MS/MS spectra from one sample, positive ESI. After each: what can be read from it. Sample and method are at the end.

dict(SpectrumId="F1", Z="1+", Precursor=142.1227, mz_array=np.array([55.018,55.055,57.070,58.065,60.045,67.054,69.034,69.070,70.065,72.045,79.054,81.070,83.049,83.086,84.081,86.060,97.101,98.097,100.076,100.112,107.086,124.112,125.096,142.123]), intensity_array=np.array([33,318,116,31,17,20,74,42,19,29,29,43,20,673,24,129,733,10,62,137,85,33,468,999]), ann=["C3H3O+ loss of C5H13N","C4H7+ loss of C4H9NO","C4H9+ loss of C4H7NO","C3H8N+ loss of C5H8O","","","C4H5O+ loss of C4H11N","C5H9+ loss of C3H7NO","","","","C6H9+ loss of C2H7NO","","C6H11+ loss of C2H5NO","","C4H8NO+ loss of C4H8","C7H13+ loss of CH3NO","","C5H10NO+ loss of C3H6","C6H14N+ loss of C2H2O","C8H11+ loss of H2O + NH3","C8H14N+ loss of H2O","C8H13O+ loss of NH3","C8H16NO+ (precursor)"])
Call: Ion formula C8H16NO+; adduct and structure open. Estimated probability 1.00. Eluted at 12.9 min.

dict(SpectrumId="F2", Z="1+", Precursor=167.1066, mz_array=np.array([57.034,67.054,79.054,81.070,84.960,93.070,95.086,97.065,102.970,107.049,107.086,109.065,111.044,111.081,121.017,121.065,121.101,123.081,125.039,125.060,125.096,131.086,139.076,139.112,149.024,149.060,149.096,167.107]), intensity_array=np.array([25,24,49,50,300,118,45,50,38,37,618,186,26,37,26,93,330,64,24,67,119,46,78,56,63,89,612,999]), ann=["C3H5O+ loss of C7H10O","","C6H7+ loss of C4H8O2","C6H9+ loss of C4H6O2","","C7H9+ loss of C3H6O2","C7H11+ loss of C3H4O2","C6H9O+ loss of C4H6O","","C7H7O+ loss of C3H8O","C8H11+ loss of C2H4O2","C7H9O+ loss of C3H6O","C6H7O2+ loss of C4H8","C7H11O+ loss of C3H4O","","C8H9O+ loss of C2H6O","C9H13+ loss of CH2O2","C8H11O+ loss of C2H4O","","C7H9O2+ loss of C3H6","C8H13O+ loss of C2H2O","C10H11+ loss of 2 H2O","C8H11O2+ loss of C2H4","C9H15O+ loss of CO","","","C10H13O+ loss of H2O","C10H15O2+ (precursor)"])
Call: Ion formula C10H15O2+; adduct and structure open. Estimated probability 1.00. Eluted at 12.5 min.

dict(SpectrumId="F3", Z="1+", Precursor=170.1176, mz_array=np.array([55.054,67.054,69.070,79.054,83.086,85.065,92.050,93.070,95.086,97.101,107.086,109.101,110.060,110.097,124.084,124.113,125.016,125.060,125.096,127.112,135.081,138.092,140.107,142.123,152.079,152.107,153.091,170.118]), intensity_array=np.array([67,75,38,65,123,66,55,97,108,211,223,52,134,60,37,123,42,48,259,50,162,291,84,129,49,122,91,999]), ann=["C4H7+ loss of C5H9NO2","C5H7+ loss of C4H9NO2","C5H9+ loss of C4H7NO2","C6H7+ loss of C3H9NO2","C6H11+ loss of C3H5NO2","C5H9O+ loss of C4H7NO","C6H6N+ loss of C3H10O2","C7H9+ loss of C2H7NO2","C7H11+ loss of C2H5NO2","C7H13+ loss of C2H3NO2","C8H11+ loss of CH5NO2","C8H13+ loss of CH3NO2","C6H8NO+ loss of C3H8O","C7H12N+ loss of C2H4O2","","C8H14N+ loss of CH2O2","","C7H9O2+ loss of C2H7N","C8H13O+ loss of CH3NO","C8H15O+ loss of HNCO","C9H11O+ loss of H2O + NH3","C8H12NO+ loss of CH4O","C8H14NO+ loss of CH2O","C8H16NO+ loss of CO","","C9H14NO+ loss of H2O","C9H13O2+ loss of NH3","C9H16NO2+ (precursor)"])
Call: Ion formula C9H16NO2+; adduct and structure open. Estimated probability 1.00. Eluted at 13.0 min.

dict(SpectrumId="F4", Z="1+", Precursor=87.0806, mz_array=np.array([50.004,53.002,55.054,57.070,59.049,62.051,69.070,70.037,72.102,87.081]), intensity_array=np.array([51,52,243,68,148,43,999,86,48,351]), ann=["","","C4H7+ loss of CH4O","C4H9+ loss of CH2O","C3H7O+ loss of C2H4","","C5H9+ loss of H2O","","","C5H11O+ (precursor)"])
Call: Likely formula C5H10O ([M+H]+, ion C5H11O+). Estimated probability 0.99. Eluted at 13.1 min.
Ranked candidates for C5H10O [M+H]+: Pentanal, CCCCC=O, p=0.37 | Isovaleraldehyde, CC(C)CC=O, p=0.07 | 2-methylbutanal, CCC(C)C=O, p=0.06 | 2-methyl-3-buten-2-ol, C=CC(C)(C)O, p=0.05 | none of these, p=0.45

dict(SpectrumId="F5", Z="1+", Precursor=239.1277, mz_array=np.array([81.070,83.049,85.029,89.060,95.049,109.065,109.101,123.081,125.060,133.101,137.060,137.096,139.075,151.112,161.096,163.073,165.055,175.112,177.091,179.107,193.123,197.133,203.107,211.113,221.063,221.117,225.043,239.128]), intensity_array=np.array([93,149,233,106,87,108,242,241,134,126,90,276,260,138,972,176,164,227,98,295,337,138,858,174,96,999,87,688]), ann=["C6H9+ loss of C7H10O4","C5H7O+ loss of C8H12O3","C4H5O2+ loss of C9H14O2","C4H9O2+ loss of C9H10O2","C6H7O+ loss of C7H12O3","C7H9O+ loss of C6H10O3","C8H13+ loss of C5H6O4","C8H11O+ loss of C5H8O3","C7H9O2+ loss of C6H10O2","C10H13+ loss of C3H6O4","C8H9O2+ loss of C5H10O2","C9H13O+ loss of C4H6O3","C8H11O2+ loss of C5H8O2","C10H15O+ loss of C3H4O3","C11H13O+ loss of C2H6O3","","C9H9O3+ loss of C4H10O","C12H15O+ loss of CH2O2 + H2O","C11H13O2+ loss of C2H6O2","C11H15O2+ loss of C2H4O2","C12H17O2+ loss of CH2O2","","C13H15O2+ loss of 2 H2O","","","C13H17O3+ loss of H2O","","C13H19O4+ (precursor)"])
Call: Likely formula C13H18O4 ([M+H]+, ion C13H19O4+). Estimated probability 0.91. Eluted at 13.3 min.

dict(SpectrumId="F6", Z="1+", Precursor=191.1066, mz_array=np.array([93.070,95.049,105.070,107.049,107.086,117.070,119.086,121.065,121.101,131.086,133.101,135.081,135.117,145.065,145.101,147.081,147.117,149.060,149.096,149.133,161.133,163.076,163.112,173.043,173.060,173.096,173.133,191.107]), intensity_array=np.array([37,33,52,95,66,43,54,47,67,147,48,88,68,64,240,59,50,46,148,27,41,122,157,93,180,197,91,999]), ann=["C7H9+ loss of C5H6O2","C6H7O+ loss of C6H8O","C8H9+ loss of C4H6O2","C7H7O+ loss of C5H8O","C8H11+ loss of C4H4O2","C9H9+ loss of C3H6O2","C9H11+ loss of C3H4O2","C8H9O+ loss of C4H6O","C9H13+ loss of C3H2O2","C10H11+ loss of C2H4O2","C10H13+ loss of C2H2O2","C9H11O+ loss of C3H4O","C10H15+ loss of C2O2","C10H9O+ loss of C2H6O","C11H13+ loss of CH2O2","C10H11O+ loss of C2H4O","C11H15+ loss of CO2","C9H9O2+ loss of C3H6","C10H13O+ loss of C2H2O","","","C10H11O2+ loss of C2H4","C11H15O+ loss of CO","","","C12H13O+ loss of H2O","","C12H15O2+ (precursor)"])
Call: Ion formula C12H15O2+; adduct and structure open. Estimated probability 1.00. Eluted at 13.2 min.
Ranked candidates: CCC=Cc1oc(O)c2c1CCC=C2 as [M+H]+, p=0.09 | O=C1CC2CCC(=O)C2CC=CCCO1 as [M+H-H2O]+, p=0.05 | O=C(O)CCCCCCC1=CC=CC1=O as [M+H-H2O]+ (in silico), p=0.04 | none of these, p=0.82

dict(SpectrumId="F7", Z="1+", Precursor=192.1019, mz_array=np.array([67.054,93.070,95.086,97.101,105.034,110.060,119.049,119.086,123.068,123.081,136.112,146.097,146.104,149.084,150.092,164.071,164.107,174.055,174.091,174.100,192.102]), intensity_array=np.array([81,22,264,24,32,11,13,9,11,60,64,11,11,13,18,15,864,13,31,9,999]), ann=["C5H7+ loss of C6H7NO2","","C7H11+ loss of C4H3NO2","","","","","","","C8H11O+ loss of C3H3NO","C9H14N+ loss of C2O2","","","","","","C10H14NO+ loss of CO","","","","C11H14NO2+ (precursor)"])
Call: Ion formula C11H14NO2+; adduct and structure open. Estimated probability 0.98. Eluted at 12.7 min.

dict(SpectrumId="F8", Z="1+", Precursor=380.2543, mz_array=np.array([56.050,74.060,74.097,100.076,112.112,130.123,204.066,216.066,233.092,247.144,251.103,251.139,262.154,263.139,277.155,282.182,289.155,306.181,307.165,324.192,362.245,380.255]), intensity_array=np.array([269,637,254,76,12,98,89,102,400,12,998,769,22,58,121,22,172,874,999,650,31,531]), ann=["C3H6N+","C3H8NO+","C4H12N+","C5H10NO+ (piece *C(=O)N(CC)CC)","C7H14N+","C7H16NO+ (piece *CC(O)CNC(C)(C)C)","C11H10NO3+ loss of C9H24N2O","","","C14H19N2O2+ loss of C6H15NO2","C12H15N2O4+ loss of C8H19N","C13H19N2O3+ (piece *Oc1ccc(NC(=O)N(CC)CC)cc1C(C)=O)","C14H20N3O2+ loss of C6H14O2","C14H19N2O3+ (piece *COc1ccc(NC(=O)N(CC)CC)cc1C(C)=O)","C15H21N2O3+ loss of C5H13NO","C14H24N3O3+ loss of C6H10O","","C16H24N3O3+ loss of C4H10O","C16H23N2O4+ loss of C4H11N","C16H26N3O4+ (piece *NCC(O)COc1ccc(NC(=O)N(CC)CC)cc1C(C)=O)","C20H32N3O3+ loss of H2O","C20H34N3O4+ (precursor)"])
Call: [M+H]+ of Celiprolol (C20H33N3O4); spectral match. CCN(CC)C(=O)Nc1ccc(OCC(O)CNC(C)(C)C)c(C(C)=O)c1. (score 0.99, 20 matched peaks). Eluted at 13.0 min.

dict(SpectrumId="F9", Z="1+", Precursor=179.1066, mz_array=np.array([81.070,91.054,93.070,95.049,95.086,105.070,107.086,109.065,109.101,119.086,121.065,123.044,123.081,123.117,133.065,133.101,135.081,135.117,137.060,137.096,147.044,151.073,151.112,152.107,161.060,161.096,162.055,179.107]), intensity_array=np.array([35,50,53,36,48,94,131,42,53,232,63,30,45,30,41,588,39,42,53,132,36,104,126,32,45,309,37,999]), ann=["C6H9+ loss of C5H6O2","C7H7+ loss of C4H8O2","C7H9+ loss of C4H6O2","C6H7O+ loss of C5H8O","C7H11+ loss of C4H4O2","C8H9+ loss of C3H6O2","C8H11+ loss of C3H4O2","C7H9O+ loss of C4H6O","C8H13+ loss of C3H2O2","C9H11+ loss of C2H4O2","C8H9O+ loss of C3H6O","C7H7O2+ loss of C4H8","C8H11O+ loss of C3H4O","C9H15+ loss of C2O2","C9H9O+ loss of C2H6O","C10H13+ loss of CH2O2","C9H11O+ loss of C2H4O","C10H15+ loss of CO2","C8H9O2+ loss of C3H6","C9H13O+ loss of C2H2O","","","C10H15O+ loss of CO","","","C11H13O+ loss of H2O","","C11H15O2+ (precursor)"])
Call: Ion formula C11H15O2+; adduct and structure open. Estimated probability 1.00. Eluted at 13.0 min.

dict(SpectrumId="F10", Z="1+", Precursor=207.1380, mz_array=np.array([85.029,105.070,107.086,109.101,119.086,121.102,123.081,123.117,125.060,133.101,137.096,145.101,147.044,147.081,147.117,149.096,151.076,161.060,161.096,161.133,165.091,165.128,179.071,179.107,189.055,189.091,189.128,207.138]), intensity_array=np.array([507,58,69,164,106,73,72,658,78,72,54,66,56,112,190,260,66,151,139,103,82,70,55,63,209,144,236,999]), ann=["C4H5O2+ loss of C9H14","C8H9+ loss of C5H10O2","C8H11+ loss of C5H8O2","C8H13+ loss of C5H6O2","C9H11+ loss of C4H8O2","C9H13+ loss of C4H6O2","C8H11O+ loss of C5H8O","C9H15+ loss of C4H4O2","C7H9O2+ loss of C6H10","C10H13+ loss of C3H6O2","C9H13O+ loss of C4H6O","C11H13+ loss of C2H6O2","","C10H11O+ loss of C3H8O","C11H15+ loss of C2H4O2","C10H13O+ loss of C3H6O","C9H11O2+ loss of C4H8","","C11H13O+ loss of C2H6O","C12H17+ loss of CH2O2","C10H13O2+ loss of C3H6","C11H17O+ loss of C2H2O","","C11H15O2+ loss of C2H4","","","C13H17O+ loss of H2O","C13H19O2+ (precursor)"])
Call: Ion formula C13H19O2+; adduct and structure open. Estimated probability 0.99. Eluted at 13.0 min.

dict(SpectrumId="F11", Z="1+", Precursor=652.4123, mz_array=np.array([73.065,87.044,89.060,107.070,117.091,131.071,133.086,175.097,177.113]), intensity_array=np.array([28,137,999,19,13,30,478,10,56]), ann=["C4H9O+","C4H7O2+","C4H9O2+","","C6H13O2+","C6H11O3+","C6H13O3+","C8H15O4+","C8H17O4+"])
Call: Level 3: C28H58O15 | [M+NH4]+ | HO-PEG14-OH or isomer | OCCOCCOCCOCCOCCOCCOCCOCCOCCOCCOCCOCCOCCOCCO. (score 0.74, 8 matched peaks). Eluted at 13.2 min.

dict(SpectrumId="F12", Z="1+", Precursor=197.1172, mz_array=np.array([61.040,81.070,93.070,95.049,95.086,97.065,105.070,107.086,109.065,109.101,119.086,121.065,123.080,133.101,135.117,137.060,137.096,137.133,151.076,151.112,155.086,161.096,165.089,169.102,179.107,180.063,183.051,197.118]), intensity_array=np.array([130,76,62,26,50,25,29,225,35,50,37,40,49,160,501,26,85,596,24,109,26,237,27,33,999,24,27,966]), ann=["","C6H9+ loss of C5H8O3","C7H9+ loss of C4H8O3","C6H7O+ loss of C5H10O2","C7H11+ loss of C4H6O3","","C8H9+ loss of C3H8O3","C8H11+ loss of C3H6O3","C7H9O+ loss of C4H8O2","C8H13+ loss of C3H4O3","C9H11+ loss of C2H6O3","C8H9O+ loss of C3H8O2","C8H11O+ loss of C3H6O2","C10H13+ loss of CH2O2 + H2O","C10H15+ loss of CH2O3","C8H9O2+ loss of C3H8O","C9H13O+ loss of C2H4O2","","C9H11O2+ loss of C2H6O","C10H15O+ loss of CH2O2","","C11H13O+ loss of 2 H2O","","","C11H15O2+ loss of H2O","","","C11H17O3+ (precursor)"])
Call: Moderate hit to Loliolide, CC1(C)CC(O)CC2(C)OC(=O)C=C12; C11H16O3 as [M+H]+. The formula is firmer than the structure. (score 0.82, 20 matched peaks). Eluted at 12.8 min.

dict(SpectrumId="F13", Z="1+", Precursor=193.1224, mz_array=np.array([93.070,95.086,105.070,107.086,109.065,119.086,123.081,133.029,133.065,133.101,135.081,137.060,147.081,147.117,149.096,151.076,151.112,161.060,164.985,165.055,165.091,165.111,165.128,175.075,175.112,178.026,179.071,193.123]), intensity_array=np.array([57,78,104,70,81,140,103,177,145,288,137,57,153,282,59,160,141,97,103,73,74,85,110,135,264,64,83,999]), ann=["C7H9+ loss of C5H8O2","C7H11+ loss of C5H6O2","C8H9+ loss of C4H8O2","C8H11+ loss of C4H6O2","C7H9O+ loss of C5H8O","C9H11+ loss of C3H6O2","C8H11O+ loss of C4H6O","","C9H9O+ loss of C3H8O","C10H13+ loss of C2H4O2","C9H11O+ loss of C3H6O","C8H9O2+ loss of C4H8","C10H11O+ loss of C2H6O","C11H15+ loss of CH2O2","C10H13O+ loss of C2H4O","C9H11O2+ loss of C3H6","C10H15O+ loss of C2H2O","","","","C10H13O2+ loss of C2H4","","C11H17O+ loss of CO","","C12H15O+ loss of H2O","","","C12H17O2+ (precursor)"])
Call: Ion formula C12H17O2+; adduct and structure open. Estimated probability 0.99. Eluted at 12.8 min.

dict(SpectrumId="F14", Z="1+", Precursor=608.3853, mz_array=np.array([73.065,87.044,89.060,107.070,117.091,131.070,133.086,177.112]), intensity_array=np.array([19,130,999,16,16,31,491,81]), ann=["C4H9O+","C4H7O2+","C4H9O2+","","C6H13O2+","","C6H13O3+","C8H17O4+"])
Call: Tentative: HO-PEG13-OH (C26H54O14, [M+NH4]+), OCCOCCOCCOCCOCCOCCOCCOCCOCCOCCOCCOCCOCCO, or a close isomer. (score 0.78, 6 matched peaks). Eluted at 13.0 min.

dict(SpectrumId="F15", Z="1+", Precursor=141.0910, mz_array=np.array([55.055,57.070,67.054,67.915,71.047,71.049,71.086,80.065,81.034,81.070,85.065,89.996,95.049,95.086,97.065,98.954,99.044,99.081,109.065,113.060,115.054,120.114,123.044,123.081,126.031,141.091]), intensity_array=np.array([98,94,178,75,75,211,187,74,143,348,80,87,387,867,127,79,163,118,87,160,80,75,162,283,175,999]), ann=["C4H7+ loss of C4H6O2","C4H9+ loss of C4H4O2","C5H7+ loss of C3H6O2","","","C4H7O+ loss of C4H6O","C5H11+ loss of C3H2O2","","C5H5O+ loss of C3H8O","C6H9+ loss of C2H4O2","C5H9O+ loss of C3H4O","","C6H7O+ loss of C2H6O","C7H11+ loss of CH2O2","C6H9O+ loss of C2H4O","","C5H7O2+ loss of C3H6","C6H11O+ loss of C2H2O","C7H9O+ loss of CH4O","C6H9O2+ loss of C2H4","","","","C8H11O+ loss of H2O","","C8H13O2+ (precursor)"])
Call: Ion formula C8H13O2+; adduct and structure open. Estimated probability 1.00. Eluted at 12.6 min.

dict(SpectrumId="F16", Z="1+", Precursor=188.1281, mz_array=np.array([76.071,83.086,87.924,93.070,97.101,107.086,109.101,124.112,125.096,132.089,135.081,138.091,142.123,146.060,146.067,152.107,153.091,156.102,160.076,160.083,160.121,170.060,170.118,170.154,171.102,173.024,173.084,188.128]), intensity_array=np.array([32,75,33,42,148,251,40,96,315,30,221,42,271,129,32,137,222,56,106,33,47,310,999,90,44,36,142,74]), ann=["","C6H11+ loss of C3H7NO3","","C7H9+ loss of C2H9NO3","C7H13+ loss of C2H5NO3","C8H11+ loss of CH7NO3","C8H13+ loss of CH5NO3","C8H14N+ loss of CH2O2 + H2O","C8H13O+ loss of CH5NO2","","C9H11O+ loss of 2 H2O + NH3","C8H12NO+ loss of CH6O2","C8H16NO+ loss of CH2O2","","","C9H14NO+ loss of 2 H2O","C9H13O2+ loss of H2O + NH3","C8H14NO2+ loss of CH4O","","","","","C9H16NO2+ loss of H2O","","C9H15O3+ loss of NH3","","","C9H18NO3+ (precursor)"])
Call: Likely formula C9H17NO3 ([M+H]+, ion C9H18NO3+). Estimated probability 0.94. Eluted at 12.8 min.
Ranked candidates for C9H17NO3 [M+H]+: 9-amino-9-oxononanoic acid, NC(=O)CCCCCCCC(=O)O, p=0.52 | 8-amino-7-oxononanoic acid, CC(N)C(=O)CCCCCC(=O)O, p=0.07 | 8-amino-2-methyl-8-oxooctanoic acid, CC(CCCCCC(N)=O)C(=O)O, p=0.05 | none of these, p=0.36

dict(SpectrumId="F17", Z="1+", Precursor=87.0806, mz_array=np.array([51.081,53.002,55.018,55.055,57.070,59.049,69.034,69.070,70.037,87.081]), intensity_array=np.array([60,68,66,266,57,170,88,999,69,491]), ann=["","","","C4H7+ loss of CH4O","C4H9+ loss of CH2O","C3H7O+ loss of C2H4","","C5H9+ loss of H2O","","C5H11O+ (precursor)"])
Call: Likely formula C5H10O ([M+H]+, ion C5H11O+). Estimated probability 1.00. Eluted at 12.7 min.
Ranked candidates for C5H10O [M+H]+: Pentanal, CCCCC=O, p=0.37 | Isovaleraldehyde, CC(C)CC=O, p=0.07 | 2-methylbutanal, CCC(C)C=O, p=0.06 | 2-methyl-3-buten-2-ol, C=CC(C)(C)O, p=0.05 | none of these, p=0.45

dict(SpectrumId="F18", Z="1+", Precursor=214.1439, mz_array=np.array([55.055,57.070,71.086,83.086,88.076,126.092,141.001,158.027,178.123,186.091,196.051,196.133,214.144]), intensity_array=np.array([60,33,13,236,12,999,23,13,23,13,15,211,144]), ann=["C4H7+ loss of C7H13NO3","","","C6H11+ loss of C5H9NO3","","C7H12NO+ loss of C4H8O2","","","","","","C11H18NO2+ loss of H2O","C11H20NO3+ (precursor)"])
Call: Ion formula C11H20NO3+; adduct and structure open. Estimated probability 1.00. Eluted at 13.1 min.

dict(SpectrumId="F19", Z="1+", Precursor=135.0805, mz_array=np.array([55.018,55.055,67.054,79.054,81.033,81.070,84.960,89.076,91.054,93.070,95.049,105.045,105.070,107.049,107.086,109.065,115.055,117.070,119.061,119.086,135.081]), intensity_array=np.array([116,7,25,207,6,6,9,12,73,95,19,5,33,132,177,13,24,90,6,22,999]), ann=["C3H3O+ loss of C6H8","","C5H7+ loss of C4H4O","C6H7+ loss of C3H4O","","","","","C7H7+ loss of C2H4O","C7H9+ loss of C2H2O","C6H7O+ loss of C3H4","","C8H9+ loss of CH2O","C7H7O+ loss of C2H4","C8H11+ loss of CO","C7H9O+ loss of C2H2","","C9H9+ loss of H2O","","","C9H11O+ (precursor)"])
Call: Ion formula C9H11O+; adduct and structure open. Estimated probability 1.00. May be an in-source fragment of F16. Eluted at 12.9 min.

dict(SpectrumId="F20", Z="1+", Precursor=337.2117, mz_array=np.array([56.050,72.081,74.060,98.097,99.044,116.107,185.097,191.070,203.107,218.118,222.113,231.102,231.138,255.137,259.133,260.128,273.112,273.149,277.107,277.156,278.138,291.122,301.143,305.114,319.133,319.154,319.202,337.213]), intensity_array=np.array([100,267,99,300,14,999,13,14,17,45,25,15,14,15,13,148,17,20,16,13,15,19,14,32,16,14,249,862]), ann=["C3H6N+","C4H10N+ (piece *CNC(C)C)","C3H8NO+","C6H12N+","","C6H14NO+ (piece *CC(O)CNC(C)C)","","","","C13H16NO2+ loss of C5H13NO2","","","","","","C15H18NO3+ loss of C3H11NO","","","","C15H21N2O3+ loss of C3H8O","","","","","","","C18H27N2O3+ loss of H2O","C18H29N2O4+ (precursor)"])
Call: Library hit: Acebutolol; C18H28N2O4; [M+H]+; CCCC(=O)Nc1ccc(OCC(O)CNC(C)C)c(C(C)=O)c1. Isomers are not excluded. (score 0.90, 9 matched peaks). Eluted at 12.4 min.

dict(SpectrumId="F21", Z="1+", Precursor=167.1067, mz_array=np.array([69.070,79.054,81.070,84.960,93.070,97.065,102.970,107.049,107.086,109.065,111.044,111.081,121.017,121.065,121.101,123.081,125.060,125.096,131.086,134.996,135.044,135.081,139.076,139.112,149.024,149.060,149.096,167.107]), intensity_array=np.array([52,92,67,368,172,53,46,65,565,127,42,47,44,123,427,60,99,162,56,44,45,100,103,78,81,105,383,999]), ann=["C5H9+ loss of C5H6O2","C6H7+ loss of C4H8O2","C6H9+ loss of C4H6O2","","C7H9+ loss of C3H6O2","C6H9O+ loss of C4H6O","","C7H7O+ loss of C3H8O","C8H11+ loss of C2H4O2","C7H9O+ loss of C3H6O","C6H7O2+ loss of C4H8","C7H11O+ loss of C3H4O","","C8H9O+ loss of C2H6O","C9H13+ loss of CH2O2","C8H11O+ loss of C2H4O","C7H9O2+ loss of C3H6","C8H13O+ loss of C2H2O","C10H11+ loss of 2 H2O","","","C9H11O+ loss of CH4O","C8H11O2+ loss of C2H4","C9H15O+ loss of CO","","","C10H13O+ loss of H2O","C10H15O2+ (precursor)"])
Call: Ion formula C10H15O2+; adduct and structure open. Estimated probability 1.00. Eluted at 12.9 min.

dict(SpectrumId="F22", Z="1+", Precursor=107.0857, mz_array=np.array([53.039,65.039,67.054,79.054,91.054,92.062,95.049,105.045,105.070,107.086]), intensity_array=np.array([15,35,26,999,579,15,75,28,240,769]), ann=["","","","C6H7+ loss of C2H4","C7H7+ loss of CH4","","","","","C8H11+ (precursor)"])
Call: Ion formula C8H11+; adduct and structure open. Estimated probability 1.00. Eluted at 12.9 min.

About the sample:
Instrument: Q Exactive HF
Study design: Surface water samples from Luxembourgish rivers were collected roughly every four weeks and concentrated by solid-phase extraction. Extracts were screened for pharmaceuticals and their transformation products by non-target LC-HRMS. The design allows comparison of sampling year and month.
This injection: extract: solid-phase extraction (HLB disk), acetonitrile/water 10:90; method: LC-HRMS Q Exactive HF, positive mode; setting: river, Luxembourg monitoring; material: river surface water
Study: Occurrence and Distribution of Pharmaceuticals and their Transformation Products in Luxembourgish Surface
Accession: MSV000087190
